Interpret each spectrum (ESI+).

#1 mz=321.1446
321.145 (100, C16H21N2O5+ precursor), 233.128 (34, C13H17N2O2+ (loss of C3H4O3)), 289.118 (26, C15H17N2O4+ (loss of CH4O)), 303.134 (16, C16H19N2O4+ (loss of H2O)), 261.124 (9, C14H17N2O3+ (loss of C2H4O2)), 201.091 (9, C13H13O2+ (loss of C3H8N2O3)), 275.139 (9, C15H19N2O3+ (loss of CH2O2)), 304.118 (8, C16H18NO5+ (loss of NH3)), 279.134 (7, C14H19N2O4+ (loss of C2H2O)), 124.075 (7, C7H10NO+ (loss of C9H11NO4)), 275.091 (7, C15H15O5+ (loss of CH6N2)), 215.070 (7, C13H11O3+ (loss of C3H10N2O2)), 216.102 (6, C13H14NO2+ (loss of C3H7NO3)), 173.096 (6, C12H13O+ (loss of C4H8N2O4)), 244.097 (6, C14H14NO3+ (loss of C2H7NO2)), 215.106 (6, C14H15O2+ (loss of C2H6N2O3)), 229.085 (6, C14H13O3+ (loss of C2H8N2O2)), 122.060 (6, C7H8NO+ (loss of C9H13NO4)), 276.123 (6, C15H18NO4+ (loss of CH3NO)), 159.080 (6, C11H11O+ (loss of C5H10N2O4)), 271.108 (6, C15H15N2O3+ (loss of CH6O2)), 187.111 (6, C13H15O+ (loss of C3H6N2O4)), 187.075 (5, C12H11O2+ (loss of C4H10N2O3)), 243.113 (5, C14H15N2O2+ (loss of C2H6O3)), 261.111 (5, C15H17O4+ (loss of CH4N2O)), 261.075 (5, C14H13O5+ (loss of C2H8N2)), 257.117 (5), 247.108 (5, C13H15N2O3+ (loss of C3H6O2)), 189.091 (5, C12H13O2+ (loss of C4H8N2O3)), 289.155 (5), 154.086 (5, C8H12NO2+ (loss of C8H9NO3)), 243.101 (4, C15H15O3+ (loss of CH6N2O2)), 217.086 (4, C13H13O3+ (loss of C3H8N2O2)), 275.126 (4), 157.101 (4, C12H13+ (loss of C4H8N2O5)), 145.101 (4, C11H13+ (loss of C5H8N2O5))
Assignment: Ion formula C16H21N2O5+; adduct and structure open. It comes off at 3.5 min.

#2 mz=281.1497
180.102 (100, C10H14NO2+ (loss of C4H7NO2)), 120.081 (90, C8H10N+ (loss of C6H11NO4)), 74.060 (47, C3H8NO+), 281.150 (36, C14H21N2O4+ precursor), 221.128 (14, C12H17N2O2+ (loss of C2H4O2)), 249.123 (13, C13H17N2O3+ (loss of CH4O)), 263.139 (8, C14H19N2O3+ (loss of H2O)), 84.044 (6, C4H6NO+ (loss of C10H15NO3)), 56.049 (6, C3H6N+), 121.065 (6, C8H9O+ (loss of C6H12N2O3)), 163.075 (6, C10H11O2+ (loss of C4H10N2O2)), 175.075 (5, C11H11O2+ (loss of C3H10N2O2)), 87.044 (5, C4H7O2+ (loss of C10H14N2O2)), 58.065 (5, C3H8N+), 189.091 (4, C12H13O2+ (loss of C2H8N2O2)), 221.081 (4, C12H13O4+ (loss of C2H8N2)), 203.118 (4, C12H15N2O+ (loss of C2H6O3)), 249.087 (3), 203.070 (3), 264.123 (3), 235.096 (3), 221.093 (3), 236.128 (3), 147.080 (3), 193.086 (3), 119.085 (3), 161.059 (3), 105.070 (3), 263.104 (3), 161.096 (3), 264.086 (3), 217.086 (3), 164.107 (3), 176.107 (3), 131.085 (3), 131.049 (3)
Assignment: Ion C14H21N2O4+, likely [M+H]+ of C14H20N2O4; structure open. It comes off at 3.5 min.
Chance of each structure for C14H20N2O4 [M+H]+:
- COC(=O)C(Cc1ccccc1)NC(=O)C(N)C(C)O (in silico): 21%
- none of these: 79%

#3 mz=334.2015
334.201 (100, C19H28NO4+ precursor), 316.190 (14, C19H26NO3+ (loss of H2O)), 176.143 (2, C12H18N+ (loss of C7H10O4)), 288.196 (1, C18H26NO2+ (loss of CH2O2)), 316.119 (1), 316.155 (1), 133.064 (1, C9H9O+), 288.123 (1), 274.107 (1), 124.112 (1, C8H14N+), 178.159 (1, C12H20N+ (loss of C7H8O4)), 298.180 (1, C19H24NO2+ (loss of 2 H2O)), 302.102 (1), 290.211 (1, C18H28NO2+ (loss of CO2)), 246.112 (1, C14H16NO3+ (loss of C5H12O)), 105.070 (1, C8H9+), 244.206 (1, C17H26N+ (loss of C2H2O4)), 228.101 (1), 86.096 (1, C5H12N+), 145.101 (1, C11H13+ (loss of C8H15NO4)), 306.134 (1), 274.144 (1), 317.149 (1), 272.201 (1), 260.128 (1), 256.096 (1), 135.080 (1), 107.085 (1)
Assignment: Ion C19H28NO4+, likely [M+H]+ of C19H27NO4; structure open. It comes off at 3.5 min.

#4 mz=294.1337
294.133 (100, C15H20NO5+ precursor), 262.107 (80, C14H16NO4+ (loss of CH4O)), 276.123 (23, C15H18NO4+ (loss of H2O)), 234.112 (20, C13H16NO3+ (loss of C2H4O2)), 188.070 (15, C11H10NO2+ (loss of C4H10O3)), 248.128 (14, C14H18NO3+ (loss of CH2O2)), 202.086 (14, C12H12NO2+ (loss of C3H8O3)), 230.081 (14, C13H12NO3+ (loss of C2H8O2)), 276.087 (13), 174.091 (12, C11H12NO+ (loss of C4H8O4)), 276.159 (11), 216.102 (10, C13H14NO2+ (loss of C2H6O3)), 276.196 (9), 220.096 (8, C12H14NO3+ (loss of C3H6O2)), 188.107 (8, C12H14NO+ (loss of C3H6O4)), 234.149 (7), 192.102 (7, C11H14NO2+ (loss of C4H6O3)), 234.076 (7, C12H12NO4+ (loss of C3H8O)), 248.092 (7, C13H14NO4+ (loss of C2H6O)), 220.133 (6, C13H18NO2+ (loss of C2H2O3)), 266.138 (6, C14H20NO4+ (loss of CO)), 230.117 (6, C14H16NO2+ (loss of CH2O2 + H2O)), 153.054 (6, C8H9O3+ (loss of C7H11NO2)), 206.117 (5, C12H16NO2+ (loss of C3H4O3)), 160.076 (5, C10H10NO+ (loss of C5H10O4)), 189.078 (5), 262.143 (5), 216.065 (5, C12H10NO3+ (loss of C3H10O2)), 206.081 (5, C11H12NO3+ (loss of C4H8O2)), 244.097 (5, C14H14NO3+ (loss of CH6O2)), 248.164 (5), 262.071 (5), 202.122 (4, C13H16NO+ (loss of C2H4O4)), 266.102 (4, C13H16NO5+ (loss of C2H4)), 178.086 (4, C10H12NO2+ (loss of C5H8O3)), 249.131 (4)
Assignment: Ion formula C15H20NO5+; adduct and structure open. It comes off at 3.5 min.

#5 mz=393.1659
393.166 (100, C19H25N2O7+ precursor), 375.155 (22, C19H23N2O6+ (loss of H2O)), 361.140 (21, C18H21N2O6+ (loss of CH4O)), 333.145 (10, C17H21N2O5+ (loss of C2H4O2)), 375.115 (9), 301.107 (6, C17H17O5+ (loss of C2H8N2O2)), 376.140 (6), 375.193 (6), 269.081 (6, C16H13O4+ (loss of C3H12N2O3)), 347.113 (6, C18H19O7+ (loss of CH6N2)), 227.107 (6, C15H15O2+ (loss of C4H10N2O5)), 361.102 (5), 241.086 (5, C15H13O3+ (loss of C4H12N2O4)), 343.128 (5, C18H19N2O5+ (loss of CH6O2)), 329.102 (5, C18H17O6+ (loss of CH8N2O)), 273.112 (5, C16H17O4+ (loss of C3H8N2O3)), 257.117 (4, C16H17O3+ (loss of C3H8N2O4)), 243.101 (4, C15H15O3+ (loss of C4H10N2O4)), 215.107 (4, C14H15O2+ (loss of C5H10N2O5)), 287.128 (4, C17H19O4+ (loss of C2H6N2O3)), 347.152 (4), 120.081 (4, C8H10N+), 283.097 (4, C17H15O4+ (loss of C2H10N2O3)), 229.086 (4, C14H13O3+ (loss of C5H12N2O4)), 329.138 (4), 213.091 (4, C14H13O2+ (loss of C5H12N2O5)), 255.101 (4, C16H15O3+ (loss of C3H10N2O4)), 259.096 (4, C15H15O4+ (loss of C4H10N2O3)), 211.111 (4, C15H15O+ (loss of C4H10N2O6)), 319.132 (3), 287.090 (3), 259.132 (3, C16H19O3+ (loss of C3H6N2O4)), 189.091 (3, C12H13O2+), 357.147 (3), 315.085 (3), 83.049 (3, C5H7O+)
Assignment: Tentative composition C19H25N2O7+. It comes off at 3.5 min.

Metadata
Mass spectrometer: Orbitrap Fusion Lumos
Method: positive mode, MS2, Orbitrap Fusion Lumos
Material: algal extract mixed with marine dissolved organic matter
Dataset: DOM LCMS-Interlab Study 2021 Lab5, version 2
